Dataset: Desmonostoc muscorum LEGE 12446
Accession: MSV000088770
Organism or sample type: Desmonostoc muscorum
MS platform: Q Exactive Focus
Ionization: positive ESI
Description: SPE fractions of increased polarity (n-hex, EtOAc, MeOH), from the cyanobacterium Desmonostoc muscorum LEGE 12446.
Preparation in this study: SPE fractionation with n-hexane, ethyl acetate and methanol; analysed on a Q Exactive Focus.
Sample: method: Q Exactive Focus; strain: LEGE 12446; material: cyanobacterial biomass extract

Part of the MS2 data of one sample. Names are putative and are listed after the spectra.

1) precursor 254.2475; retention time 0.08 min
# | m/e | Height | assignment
1 | 55.0553 | 100 | C4H7+
2 | 69.0708 | 97 | C5H9+
3 | 57.0709 | 69 | C4H9+
4 | 67.0551 | 61 | C5H7+
5 | 81.0707 | 59 | C6H9+
6 | 93.0705 | 36 | C7H9+
7 | 95.0861 | 35 | C7H11+
8 | 79.0550 | 35 | C6H7+
9 | 83.0862 | 32 | C6H11+
10 | 91.0548 | 27 | C7H7+
11 | 53.0032 | 22 | C3HO+
12 | 107.0860 | 19 | C8H11+
13 | 71.0864 | 15 | C5H11+
14 | 105.0703 | 14 | C8H9+
2) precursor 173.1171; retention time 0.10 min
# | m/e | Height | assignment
1 | 71.0137 | 100 | C3H3O2+
2 | 91.0548 | 42 | C7H7+ (loss of C2H10O3)
3 | 144.0807 | 38 | 
4 | 130.0652 | 27 | 
5 | 67.0552 | 26 | C5H7+
6 | 117.0575 | 26 | 
7 | 53.0032 | 22 | C3HO+
8 | 158.0963 | 18 | 
9 | 55.0553 | 15 | C4H7+
10 | 65.0395 | 13 | C5H5+
11 | 118.0654 | 11 | 
12 | 113.0601 | 10 | C6H9O2+ (loss of C3H8O)
13 | 89.0240 | 10 | C3H5O3+ (loss of C6H12)
14 | 106.0655 | 10 | 
3) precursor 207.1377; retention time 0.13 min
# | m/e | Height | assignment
1 | 91.0548 | 100 | C7H7+
2 | 109.0652 | 83 | C7H9O+ (loss of C6H10O)
3 | 67.0552 | 76 | C5H7+
4 | 105.0704 | 70 | C8H9+
5 | 81.0707 | 54 | C6H9+
6 | 79.0551 | 51 | C6H7+
7 | 95.0497 | 46 | C6H7O+
8 | 119.0859 | 37 | C9H11+ (loss of C4H8O2)
9 | 93.0705 | 33 | C7H9+
10 | 55.0553 | 32 | C4H7+
11 | 61.0294 | 31 | C2H5O2+
12 | 95.0861 | 30 | C7H11+
13 | 53.0396 | 27 | C4H5+
14 | 69.0708 | 21 | C5H9+
4) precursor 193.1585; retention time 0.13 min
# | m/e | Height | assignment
1 | 91.0549 | 100 | C7H7+
2 | 67.0552 | 60 | C5H7+
3 | 81.0706 | 56 | C6H9+
4 | 79.0550 | 55 | C6H7+
5 | 105.0703 | 42 | C8H9+ (loss of C5H12O)
6 | 95.0497 | 35 | C6H7O+ (loss of C7H14)
7 | 55.0553 | 34 | C4H7+
8 | 109.0652 | 33 | C7H9O+ (loss of C6H12)
9 | 53.0396 | 31 | C4H5+
10 | 93.0705 | 27 | C7H9+
11 | 69.0708 | 23 | C5H9+
12 | 65.0395 | 19 | C5H5+
13 | 107.0860 | 17 | C8H11+ (loss of C5H10O)
14 | 119.0857 | 17 | C9H11+ (loss of C4H10O)
5) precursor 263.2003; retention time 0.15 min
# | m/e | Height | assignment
1 | 57.0709 | 100 | C4H9+
2 | 81.0706 | 98 | C6H9+
3 | 79.0550 | 94 | C6H7+
4 | 67.0552 | 84 | C5H7+
5 | 95.0861 | 75 | C7H11+
6 | 93.0705 | 44 | C7H9+
7 | 69.0708 | 36 | C5H9+
8 | 91.0548 | 33 | C7H7+
9 | 105.0703 | 31 | C8H9+
10 | 71.0864 | 31 | C5H11+
11 | 55.0553 | 30 | C4H7+
12 | 107.0859 | 29 | C8H11+
13 | 53.0032 | 27 | C3HO+
14 | 119.0858 | 25 | C9H11+

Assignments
1 (254.2475): Composition C16H32NO+; not identified further.
2 (173.1171): C9H17O3+; most likely C9H16O3 as [M+H]+. No structure assigned.
3 (207.1377): C13H19O2+; most likely C13H18O2 as [M+H]+. No structure assigned.
4 (193.1585): C13H21O+; most likely C13H20O as [M+H]+. No structure assigned.
Structure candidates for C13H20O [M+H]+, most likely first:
  0.08 Ionone, CC(=O)C=CC1C(C)=CCCC1(C)C
  0.04 11-methyldodeca-3,5,7-trien-2-one, CC(=O)C=CC=CC=CCCC(C)C
  0.03 trideca-3,5,7-trien-2-one, CCCCCC=CC=CC=CC(C)=O
  0.85 none of these
5 (263.2003): Composition C17H27O2+; not identified further.
